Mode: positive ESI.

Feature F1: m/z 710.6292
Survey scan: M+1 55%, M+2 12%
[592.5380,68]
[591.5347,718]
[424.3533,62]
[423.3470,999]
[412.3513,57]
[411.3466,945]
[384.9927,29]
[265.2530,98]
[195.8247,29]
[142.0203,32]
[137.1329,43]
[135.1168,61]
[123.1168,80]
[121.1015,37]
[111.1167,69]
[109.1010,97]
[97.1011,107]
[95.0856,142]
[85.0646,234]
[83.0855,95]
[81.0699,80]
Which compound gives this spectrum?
Ion C43H84NO6+, likely [M+NH4]+ of C43H80O6; structure open. Confidence 0.99. It comes off at 19.3 min. Energy setting: 30.
Peak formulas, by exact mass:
  591.5347 = C38H71O4+ loss of C5H13NO2
  423.3470 = C26H47O4+
  411.3466 = C25H47O4+
  265.2530 = C18H33O+
  137.1329 = C10H17+
  135.1168 = C10H15+
  123.1168 = C9H15+
  111.1167 = C8H15+
  109.1010 = C8H13+
  97.1011 = C7H13+
  95.0856 = C7H11+
  85.0646 = C5H9O+
  83.0855 = C6H11+
  81.0699 = C6H9+

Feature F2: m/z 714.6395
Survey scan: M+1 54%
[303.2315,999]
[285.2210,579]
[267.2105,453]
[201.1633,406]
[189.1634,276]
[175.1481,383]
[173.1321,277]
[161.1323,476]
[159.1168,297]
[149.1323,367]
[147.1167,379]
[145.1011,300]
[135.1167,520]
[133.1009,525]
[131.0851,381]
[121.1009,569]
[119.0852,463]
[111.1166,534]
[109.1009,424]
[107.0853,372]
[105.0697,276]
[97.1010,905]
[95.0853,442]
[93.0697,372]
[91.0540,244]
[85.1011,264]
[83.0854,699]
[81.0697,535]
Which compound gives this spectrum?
Best ion formula, uncertain: C46H84NO4+. Confidence 0.75. It comes off at 19.3 min. Energy setting: 30.
Peak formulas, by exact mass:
  303.2315 = C20H31O2+
  285.2210 = C20H29O+
  267.2105 = C20H27+
  201.1633 = C15H21+
  189.1634 = C14H21+
  175.1481 = C13H19+
  173.1321 = C13H17+
  161.1323 = C12H17+
  159.1168 = C12H15+
  149.1323 = C11H17+
  147.1167 = C11H15+
  145.1011 = C11H13+
  135.1167 = C10H15+
  133.1009 = C10H13+
  131.0851 = C10H11+
  121.1009 = C9H13+
  119.0852 = C9H11+
  111.1166 = C8H15+
  109.1009 = C8H13+
  107.0853 = C8H11+
  105.0697 = C8H9+
  97.1010 = C7H13+
  95.0853 = C7H11+
  93.0697 = C7H9+
  91.0540 = C7H7+
  85.1011 = C6H13+
  83.0854 = C6H11+
  81.0697 = C6H9+

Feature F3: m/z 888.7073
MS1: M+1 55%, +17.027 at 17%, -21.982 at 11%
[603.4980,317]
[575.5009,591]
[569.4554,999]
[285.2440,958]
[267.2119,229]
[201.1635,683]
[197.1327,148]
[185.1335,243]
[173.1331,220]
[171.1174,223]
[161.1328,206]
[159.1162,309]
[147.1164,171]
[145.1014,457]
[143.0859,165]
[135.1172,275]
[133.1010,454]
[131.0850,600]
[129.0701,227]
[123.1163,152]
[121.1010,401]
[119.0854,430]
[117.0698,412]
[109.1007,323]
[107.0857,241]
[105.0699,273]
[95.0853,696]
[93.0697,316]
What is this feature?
Ion formula C57H94NO6+; adduct and structure open. Confidence 1.00. It comes off at 19.6 min. Energy setting: 30.
Peak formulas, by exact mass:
  603.4980 = C38H67O5+
  575.5009 = C37H67O4+
  569.4554 = C37H61O4+
  285.2440 = C20H31N+•
  201.1635 = C15H21+
  197.1327 = C15H17+
  173.1331 = C13H17+
  171.1174 = C13H15+
  161.1328 = C12H17+
  159.1162 = C12H15+
  147.1164 = C11H15+
  145.1014 = C11H13+
  143.0859 = C11H11+
  135.1172 = C10H15+
  133.1010 = C10H13+
  131.0850 = C10H11+
  129.0701 = C10H9+
  123.1163 = C9H15+
  121.1010 = C9H13+
  119.0854 = C9H11+
  117.0698 = C9H9+
  109.1007 = C8H13+
  107.0857 = C8H11+
  105.0699 = C8H9+
  95.0853 = C7H11+
  93.0697 = C7H9+

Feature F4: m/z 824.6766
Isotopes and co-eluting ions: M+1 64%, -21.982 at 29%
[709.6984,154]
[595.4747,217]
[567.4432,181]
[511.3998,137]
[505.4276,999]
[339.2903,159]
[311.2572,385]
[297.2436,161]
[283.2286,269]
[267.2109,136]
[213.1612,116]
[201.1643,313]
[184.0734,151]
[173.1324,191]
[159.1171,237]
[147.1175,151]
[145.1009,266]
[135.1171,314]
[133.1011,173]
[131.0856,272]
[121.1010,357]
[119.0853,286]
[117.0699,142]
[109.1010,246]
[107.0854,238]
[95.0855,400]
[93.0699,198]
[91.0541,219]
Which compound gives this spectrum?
Ion formula C52H90NO6+; adduct and structure open. Confidence 1.00. It comes off at 19.3 min. Energy setting: 30.
Peak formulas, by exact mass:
  511.3998 = C30H55O6+
  505.4276 = C35H55NO+•
  311.2572 = C19H35O3+
  283.2286 = C20H29N+•
  267.2109 = C20H27+
  201.1643 = C15H21+
  184.0734 = C9H12O4+•
  173.1324 = C13H17+
  159.1171 = C12H15+
  147.1175 = C11H15+
  145.1009 = C11H13+
  135.1171 = C10H15+
  133.1011 = C10H13+
  131.0856 = C10H11+
  121.1010 = C9H13+
  119.0853 = C9H11+
  117.0699 = C9H9+
  109.1010 = C8H13+
  107.0854 = C8H11+
  95.0855 = C7H11+
  93.0699 = C7H9+
  91.0541 = C7H7+

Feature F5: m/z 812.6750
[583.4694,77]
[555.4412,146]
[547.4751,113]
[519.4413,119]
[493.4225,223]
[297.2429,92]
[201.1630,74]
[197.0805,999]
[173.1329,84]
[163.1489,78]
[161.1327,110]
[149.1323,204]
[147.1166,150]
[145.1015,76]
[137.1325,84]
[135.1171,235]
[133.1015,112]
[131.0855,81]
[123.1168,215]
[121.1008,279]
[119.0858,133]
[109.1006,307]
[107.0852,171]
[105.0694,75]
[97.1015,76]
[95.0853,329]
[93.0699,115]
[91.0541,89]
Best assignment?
Best ion formula, uncertain: C51H90NO6+. It comes off at 19.5 min. Energy setting: 30.
Peak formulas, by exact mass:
  555.4412 = C36H59O4+
  547.4751 = C38H61NO+•
  519.4413 = C33H59O4+
  297.2429 = C18H33O3+
  201.1630 = C15H21+
  197.0805 = C10H13O4+
  173.1329 = C13H17+
  161.1327 = C12H17+
  149.1323 = C11H17+
  147.1166 = C11H15+
  145.1015 = C11H13+
  137.1325 = C10H17+
  135.1171 = C10H15+
  133.1015 = C10H13+
  131.0855 = C10H11+
  123.1168 = C9H15+
  121.1008 = C9H13+
  119.0858 = C9H11+
  109.1006 = C8H13+
  107.0852 = C8H11+
  105.0694 = C8H9+
  97.1015 = C7H13+
  95.0853 = C7H11+
  93.0699 = C7H9+
  91.0541 = C7H7+

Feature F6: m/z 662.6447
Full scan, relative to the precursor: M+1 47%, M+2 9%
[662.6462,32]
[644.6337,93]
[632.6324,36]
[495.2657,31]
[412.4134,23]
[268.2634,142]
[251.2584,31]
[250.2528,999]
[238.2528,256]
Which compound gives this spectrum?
Ion formula C43H84NO3+; adduct and structure open. Likely class: Sphingolipids. Confidence 1.00. It comes off at 19.0 min. Energy setting: 30.
Peak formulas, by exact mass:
  662.6462 = precursor
  644.6337 = C43H82NO2+ loss of H2O
  268.2634 = C17H34NO+
  250.2528 = C17H32N+
  238.2528 = C16H32N+

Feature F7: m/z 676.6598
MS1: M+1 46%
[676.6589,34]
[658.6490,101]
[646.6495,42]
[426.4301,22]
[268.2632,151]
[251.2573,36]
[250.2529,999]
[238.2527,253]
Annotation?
Ion formula C44H86NO3+; adduct and structure open. Confidence 1.00. It comes off at 19.4 min. Energy setting: 30.
Peak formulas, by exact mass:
  676.6589 = precursor
  658.6490 = C44H84NO2+ loss of H2O
  646.6495 = C43H84NO2+ loss of CH2O
  268.2632 = C17H34NO+
  250.2529 = C17H32N+
  238.2527 = C16H32N+

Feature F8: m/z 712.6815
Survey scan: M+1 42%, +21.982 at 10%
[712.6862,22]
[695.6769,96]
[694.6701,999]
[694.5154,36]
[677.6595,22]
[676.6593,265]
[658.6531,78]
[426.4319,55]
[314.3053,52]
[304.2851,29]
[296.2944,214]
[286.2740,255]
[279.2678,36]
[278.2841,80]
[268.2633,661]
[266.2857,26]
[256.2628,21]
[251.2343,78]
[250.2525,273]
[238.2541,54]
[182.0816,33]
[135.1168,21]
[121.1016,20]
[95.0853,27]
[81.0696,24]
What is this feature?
Ion C44H90NO5+, likely [M+H]+ of C44H89NO5; structure open. Confidence 0.99. It comes off at 19.0 min. Energy setting: 30.
Peak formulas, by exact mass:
  712.6862 = precursor
  694.6701 = C44H88NO4+ loss of H2O
  676.6593 = C44H86NO3+ loss of 2 H2O
  314.3053 = C19H40NO2+
  296.2944 = C19H38NO+
  286.2740 = C17H36NO2+
  278.2841 = C19H36N+
  268.2633 = C17H34NO+
  250.2525 = C17H32N+

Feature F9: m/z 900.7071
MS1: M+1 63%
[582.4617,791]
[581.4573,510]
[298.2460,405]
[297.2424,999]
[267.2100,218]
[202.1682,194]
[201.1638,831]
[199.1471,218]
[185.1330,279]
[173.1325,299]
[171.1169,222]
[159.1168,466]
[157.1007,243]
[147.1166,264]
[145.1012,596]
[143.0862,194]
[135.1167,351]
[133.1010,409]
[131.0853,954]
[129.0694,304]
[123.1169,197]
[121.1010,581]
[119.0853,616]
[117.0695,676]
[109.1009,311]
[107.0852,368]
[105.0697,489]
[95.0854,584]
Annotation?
Ion formula C58H94NO6+; adduct and structure open. Confidence 1.00. It comes off at 19.4 min. Energy setting: 30.
Peak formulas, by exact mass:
  582.4617 = C38H62O4+•
  581.4573 = C41H59NO+•
  297.2424 = C18H33O3+
  267.2100 = C20H27+
  201.1638 = C15H21+
  199.1471 = C15H19+
  185.1330 = C14H17+
  173.1325 = C13H17+
  171.1169 = C13H15+
  159.1168 = C12H15+
  157.1007 = C12H13+
  147.1166 = C11H15+
  145.1012 = C11H13+
  143.0862 = C11H11+
  135.1167 = C10H15+
  133.1010 = C10H13+
  131.0853 = C10H11+
  129.0694 = C10H9+
  123.1169 = C9H15+
  121.1010 = C9H13+
  119.0853 = C9H11+
  117.0695 = C9H9+
  109.1009 = C8H13+
  107.0852 = C8H11+
  105.0697 = C8H9+
  95.0854 = C7H11+

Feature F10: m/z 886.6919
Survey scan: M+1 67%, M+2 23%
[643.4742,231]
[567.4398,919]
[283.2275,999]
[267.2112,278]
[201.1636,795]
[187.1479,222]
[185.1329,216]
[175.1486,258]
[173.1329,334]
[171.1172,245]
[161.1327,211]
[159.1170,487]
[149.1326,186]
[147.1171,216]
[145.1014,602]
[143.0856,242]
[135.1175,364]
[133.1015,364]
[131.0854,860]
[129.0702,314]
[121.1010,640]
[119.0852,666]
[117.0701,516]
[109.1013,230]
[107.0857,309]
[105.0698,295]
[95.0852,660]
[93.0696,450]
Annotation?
[M+NH4]+ of TG 54:11, C57H88O6 (rule-based lipid annotation). It comes off at 19.0 min. Energy setting: 30.
Peak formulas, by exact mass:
  567.4398 = C37H59O4+
  267.2112 = C20H27+
  201.1636 = C15H21+
  187.1479 = C14H19+
  185.1329 = C14H17+
  175.1486 = C13H19+
  173.1329 = C13H17+
  171.1172 = C13H15+
  161.1327 = C12H17+
  159.1170 = C12H15+
  149.1326 = C11H17+
  147.1171 = C11H15+
  145.1014 = C11H13+
  143.0856 = C11H11+
  135.1175 = C10H15+
  133.1015 = C10H13+
  131.0854 = C10H11+
  129.0702 = C10H9+
  121.1010 = C9H13+
  119.0852 = C9H11+
  117.0701 = C9H9+
  109.1013 = C8H13+
  107.0857 = C8H11+
  105.0698 = C8H9+
  95.0852 = C7H11+
  93.0696 = C7H9+

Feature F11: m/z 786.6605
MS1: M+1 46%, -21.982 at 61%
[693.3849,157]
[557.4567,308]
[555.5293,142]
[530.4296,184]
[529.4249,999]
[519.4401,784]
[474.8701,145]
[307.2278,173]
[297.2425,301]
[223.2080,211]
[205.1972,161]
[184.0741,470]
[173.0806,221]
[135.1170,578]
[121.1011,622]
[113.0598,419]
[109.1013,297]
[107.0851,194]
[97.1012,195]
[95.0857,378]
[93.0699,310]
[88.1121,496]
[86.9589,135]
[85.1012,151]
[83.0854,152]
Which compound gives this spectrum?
Formula only (level 4): ion C49H88NO6+; adduct uncertain. It comes off at 19.4 min. Energy setting: 30.
Peak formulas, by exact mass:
  557.4567 = C36H61O4+
  529.4249 = C34H57O4+
  519.4401 = C33H59O4+
  297.2425 = C18H33O3+
  173.0806 = C8H13O4+
  135.1170 = C10H15+
  121.1011 = C9H13+
  113.0598 = C6H9O2+
  109.1013 = C8H13+
  107.0851 = C8H11+
  97.1012 = C7H13+
  95.0857 = C7H11+
  93.0699 = C7H9+
  88.1121 = C5H14N+
  85.1012 = C6H13+
  83.0854 = C6H11+

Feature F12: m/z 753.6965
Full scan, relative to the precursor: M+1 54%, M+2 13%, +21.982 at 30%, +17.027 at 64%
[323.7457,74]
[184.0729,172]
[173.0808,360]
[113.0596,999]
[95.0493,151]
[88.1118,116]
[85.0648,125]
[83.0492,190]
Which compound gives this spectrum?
C47H93O6+ fits the precursor and fragments; [M+H]+ of C47H92O6. Structure not assigned. It comes off at 19.1 min. Energy setting: 30.
Peak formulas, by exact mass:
  184.0729 = C9H12O4+•
  173.0808 = C8H13O4+
  113.0596 = C6H9O2+
  95.0493 = C6H7O+
  85.0648 = C5H9O+
  83.0492 = C5H7O+

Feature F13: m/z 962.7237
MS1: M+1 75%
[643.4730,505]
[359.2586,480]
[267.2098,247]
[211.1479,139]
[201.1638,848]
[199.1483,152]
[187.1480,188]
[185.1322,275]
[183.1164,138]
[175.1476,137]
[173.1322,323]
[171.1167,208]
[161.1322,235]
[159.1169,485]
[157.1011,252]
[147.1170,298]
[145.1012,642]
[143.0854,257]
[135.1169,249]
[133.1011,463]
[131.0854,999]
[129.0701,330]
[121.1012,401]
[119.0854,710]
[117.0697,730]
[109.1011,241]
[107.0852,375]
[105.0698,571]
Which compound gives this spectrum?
Ion formula C63H96NO6+; adduct and structure open. Likely class: Glycerolipids. Confidence 0.99. It comes off at 19.0 min. Energy setting: 30.
Peak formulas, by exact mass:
  267.2098 = C20H27+
  211.1479 = C16H19+
  201.1638 = C15H21+
  199.1483 = C15H19+
  187.1480 = C14H19+
  185.1322 = C14H17+
  183.1164 = C14H15+
  175.1476 = C13H19+
  173.1322 = C13H17+
  171.1167 = C13H15+
  161.1322 = C12H17+
  159.1169 = C12H15+
  157.1011 = C12H13+
  147.1170 = C11H15+
  145.1012 = C11H13+
  143.0854 = C11H11+
  135.1169 = C10H15+
  133.1011 = C10H13+
  131.0854 = C10H11+
  129.0701 = C10H9+
  121.1012 = C9H13+
  119.0854 = C9H11+
  117.0697 = C9H9+
  109.1011 = C8H13+
  107.0852 = C8H11+
  105.0698 = C8H9+

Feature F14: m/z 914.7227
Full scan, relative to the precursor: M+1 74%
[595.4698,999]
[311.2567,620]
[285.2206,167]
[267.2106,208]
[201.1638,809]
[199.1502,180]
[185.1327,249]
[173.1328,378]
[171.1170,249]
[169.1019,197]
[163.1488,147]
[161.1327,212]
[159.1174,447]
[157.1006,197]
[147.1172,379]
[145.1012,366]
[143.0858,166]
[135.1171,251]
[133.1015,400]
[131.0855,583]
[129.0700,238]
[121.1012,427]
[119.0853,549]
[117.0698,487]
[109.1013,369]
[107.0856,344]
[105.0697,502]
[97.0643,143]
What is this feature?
Ion C59H96NO6+, likely [M+NH4]+ of C59H92O6; structure open. Likely class: Glycerolipids. Confidence 0.98. It comes off at 19.6 min. Energy setting: 30.
Peak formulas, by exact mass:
  595.4698 = C39H63O4+
  311.2567 = C19H35O3+
  285.2206 = C20H29O+
  267.2106 = C20H27+
  201.1638 = C15H21+
  185.1327 = C14H17+
  173.1328 = C13H17+
  171.1170 = C13H15+
  163.1488 = C12H19+
  161.1327 = C12H17+
  159.1174 = C12H15+
  157.1006 = C12H13+
  147.1172 = C11H15+
  145.1012 = C11H13+
  143.0858 = C11H11+
  135.1171 = C10H15+
  133.1015 = C10H13+
  131.0855 = C10H11+
  129.0700 = C10H9+
  121.1012 = C9H13+
  119.0853 = C9H11+
  117.0698 = C9H9+
  109.1013 = C8H13+
  107.0856 = C8H11+
  105.0697 = C8H9+
  97.0643 = C6H9O+

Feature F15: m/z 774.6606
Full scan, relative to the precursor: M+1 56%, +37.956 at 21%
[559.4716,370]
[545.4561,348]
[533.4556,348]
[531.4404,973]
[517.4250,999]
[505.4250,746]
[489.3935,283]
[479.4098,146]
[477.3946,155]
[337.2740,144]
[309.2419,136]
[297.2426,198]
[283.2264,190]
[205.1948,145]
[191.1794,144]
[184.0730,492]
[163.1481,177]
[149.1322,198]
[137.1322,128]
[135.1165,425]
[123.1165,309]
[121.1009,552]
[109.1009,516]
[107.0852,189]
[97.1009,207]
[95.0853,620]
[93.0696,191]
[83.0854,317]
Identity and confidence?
Level 4: C48H88NO6+. It comes off at 19.5 min. Energy setting: 30.
Peak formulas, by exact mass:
  559.4716 = C36H63O4+
  545.4561 = C35H61O4+
  533.4556 = C34H61O4+
  531.4404 = C34H59O4+
  517.4250 = C33H57O4+
  505.4250 = C32H57O4+
  489.3935 = C31H53O4+
  479.4098 = C30H55O4+
  337.2740 = C21H37O3+
  309.2419 = C19H33O3+
  297.2426 = C18H33O3+
  283.2264 = C17H31O3+
  205.1948 = C15H25+
  191.1794 = C14H23+
  184.0730 = C9H12O4+•
  163.1481 = C12H19+
  149.1322 = C11H17+
  137.1322 = C10H17+
  135.1165 = C10H15+
  123.1165 = C9H15+
  121.1009 = C9H13+
  109.1009 = C8H13+
  107.0852 = C8H11+
  97.1009 = C7H13+
  95.0853 = C7H11+
  93.0696 = C7H9+
  83.0854 = C6H11+

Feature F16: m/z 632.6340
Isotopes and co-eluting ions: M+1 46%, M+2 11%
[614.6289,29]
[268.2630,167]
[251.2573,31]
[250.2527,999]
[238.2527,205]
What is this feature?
Ion formula C42H82NO2+; adduct and structure open. Likely class: Sphingolipids. Confidence 1.00. It comes off at 19.2 min. Energy setting: 30.
Peak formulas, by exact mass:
  268.2630 = C17H34NO+
  250.2527 = C17H32N+
  238.2527 = C16H32N+

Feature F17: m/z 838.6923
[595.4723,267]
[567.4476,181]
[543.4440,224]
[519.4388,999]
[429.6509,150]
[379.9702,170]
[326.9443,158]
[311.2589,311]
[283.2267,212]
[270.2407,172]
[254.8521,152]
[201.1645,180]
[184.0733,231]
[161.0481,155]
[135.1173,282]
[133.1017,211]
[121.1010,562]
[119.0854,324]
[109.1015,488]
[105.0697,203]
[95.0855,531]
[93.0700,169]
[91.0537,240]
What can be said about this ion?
Ion C53H92NO6+, likely [M+NH4]+ of C53H88O6; structure open. Likely class: Glycerolipids. Confidence 1.00. It comes off at 19.5 min. Energy setting: 30.
Peak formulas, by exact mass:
  595.4723 = C39H63O4+
  567.4476 = C33H61NO6+•
  519.4388 = C33H59O4+
  283.2267 = C17H31O3+
  184.0733 = C9H12O4+•
  135.1173 = C10H15+
  133.1017 = C10H13+
  121.1010 = C9H13+
  119.0854 = C9H11+
  109.1015 = C8H13+
  105.0697 = C8H9+
  95.0855 = C7H11+
  93.0700 = C7H9+
  91.0537 = C7H7+

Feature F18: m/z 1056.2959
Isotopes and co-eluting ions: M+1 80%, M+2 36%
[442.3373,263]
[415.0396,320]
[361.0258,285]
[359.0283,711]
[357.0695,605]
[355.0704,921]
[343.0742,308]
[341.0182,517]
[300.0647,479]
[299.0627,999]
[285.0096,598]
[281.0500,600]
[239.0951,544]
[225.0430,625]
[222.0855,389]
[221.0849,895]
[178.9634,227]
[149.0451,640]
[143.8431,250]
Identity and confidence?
No annotation. It comes off at 19.4 min. Energy setting: 30.

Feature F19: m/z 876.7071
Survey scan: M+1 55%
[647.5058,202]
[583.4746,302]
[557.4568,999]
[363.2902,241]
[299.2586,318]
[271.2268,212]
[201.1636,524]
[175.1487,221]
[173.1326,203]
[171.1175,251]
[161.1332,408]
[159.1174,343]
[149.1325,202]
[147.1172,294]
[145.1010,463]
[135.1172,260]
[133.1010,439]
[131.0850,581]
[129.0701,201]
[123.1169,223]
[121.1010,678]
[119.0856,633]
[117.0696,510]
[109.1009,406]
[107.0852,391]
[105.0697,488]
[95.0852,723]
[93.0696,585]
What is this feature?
Ion formula C56H94NO6+; adduct and structure open. Confidence 1.00. It comes off at 19.6 min. Energy setting: 30.
Peak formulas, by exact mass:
  583.4746 = C41H61NO+•
  557.4568 = C36H61O4+
  271.2268 = C16H31O3+
  201.1636 = C15H21+
  175.1487 = C13H19+
  173.1326 = C13H17+
  171.1175 = C13H15+
  161.1332 = C12H17+
  159.1174 = C12H15+
  149.1325 = C11H17+
  147.1172 = C11H15+
  145.1010 = C11H13+
  135.1172 = C10H15+
  133.1010 = C10H13+
  131.0850 = C10H11+
  129.0701 = C10H9+
  123.1169 = C9H15+
  121.1010 = C9H13+
  119.0856 = C9H11+
  117.0696 = C9H9+
  109.1009 = C8H13+
  107.0852 = C8H11+
  105.0697 = C8H9+
  95.0852 = C7H11+
  93.0696 = C7H9+

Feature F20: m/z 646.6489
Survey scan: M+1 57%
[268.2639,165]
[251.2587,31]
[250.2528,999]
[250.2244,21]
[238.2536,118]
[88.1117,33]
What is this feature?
[M+H-H2O]+ of Cer 43:1;O2, C43H85NO3. Confidence 0.92. It comes off at 19.6 min. Energy setting: 30.
Peak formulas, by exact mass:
  268.2639 = C17H34NO+
  250.2528 = C17H32N+

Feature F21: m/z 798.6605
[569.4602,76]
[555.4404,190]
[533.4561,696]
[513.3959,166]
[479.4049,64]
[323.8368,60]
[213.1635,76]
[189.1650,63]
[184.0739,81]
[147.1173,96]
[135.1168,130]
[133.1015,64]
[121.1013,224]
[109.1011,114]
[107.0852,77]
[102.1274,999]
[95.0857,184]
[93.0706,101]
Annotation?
Ion formula C50H88NO6+; adduct and structure open. Confidence 1.00. It comes off at 19.3 min. Energy setting: 30.
Peak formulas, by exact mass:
  555.4404 = C36H59O4+
  533.4561 = C34H61O4+
  213.1635 = C16H21+
  147.1173 = C11H15+
  135.1168 = C10H15+
  133.1015 = C10H13+
  121.1013 = C9H13+
  109.1011 = C8H13+
  107.0852 = C8H11+
  95.0857 = C7H11+
  93.0706 = C7H9+

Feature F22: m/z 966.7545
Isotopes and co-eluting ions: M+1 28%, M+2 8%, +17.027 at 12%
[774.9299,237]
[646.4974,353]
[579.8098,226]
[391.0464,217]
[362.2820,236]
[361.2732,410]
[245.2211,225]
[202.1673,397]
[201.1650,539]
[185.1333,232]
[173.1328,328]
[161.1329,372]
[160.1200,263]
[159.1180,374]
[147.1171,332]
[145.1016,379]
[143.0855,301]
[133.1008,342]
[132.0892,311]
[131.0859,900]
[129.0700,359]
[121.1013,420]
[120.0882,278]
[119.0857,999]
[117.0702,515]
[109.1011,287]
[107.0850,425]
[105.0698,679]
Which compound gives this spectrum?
Ion formula C63H100NO6+; adduct and structure open. Confidence 0.99. It comes off at 19.3 min. Energy setting: 30.
Peak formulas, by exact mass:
  646.4974 = C46H64NO+
  362.2820 = C23H38O3+•
  361.2732 = C23H37O3+
  173.1328 = C13H17+
  161.1329 = C12H17+
  147.1171 = C11H15+
  145.1016 = C11H13+
  143.0855 = C11H11+
  133.1008 = C10H13+
  131.0859 = C10H11+
  129.0700 = C10H9+
  121.1013 = C9H13+
  119.0857 = C9H11+
  117.0702 = C9H9+
  109.1011 = C8H13+
  107.0850 = C8H11+
  105.0698 = C8H9+

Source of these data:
Source: Caenorhabditis elegans
Instrument: Thermo Orbitrap ID-X Tribrid
Medium: NGM plates with OP50, 51 mM NaCl
Time: day 1 adult
Material: whole worms (day 1 adults)
Method: positive mode lipidomics, C18
Genotype: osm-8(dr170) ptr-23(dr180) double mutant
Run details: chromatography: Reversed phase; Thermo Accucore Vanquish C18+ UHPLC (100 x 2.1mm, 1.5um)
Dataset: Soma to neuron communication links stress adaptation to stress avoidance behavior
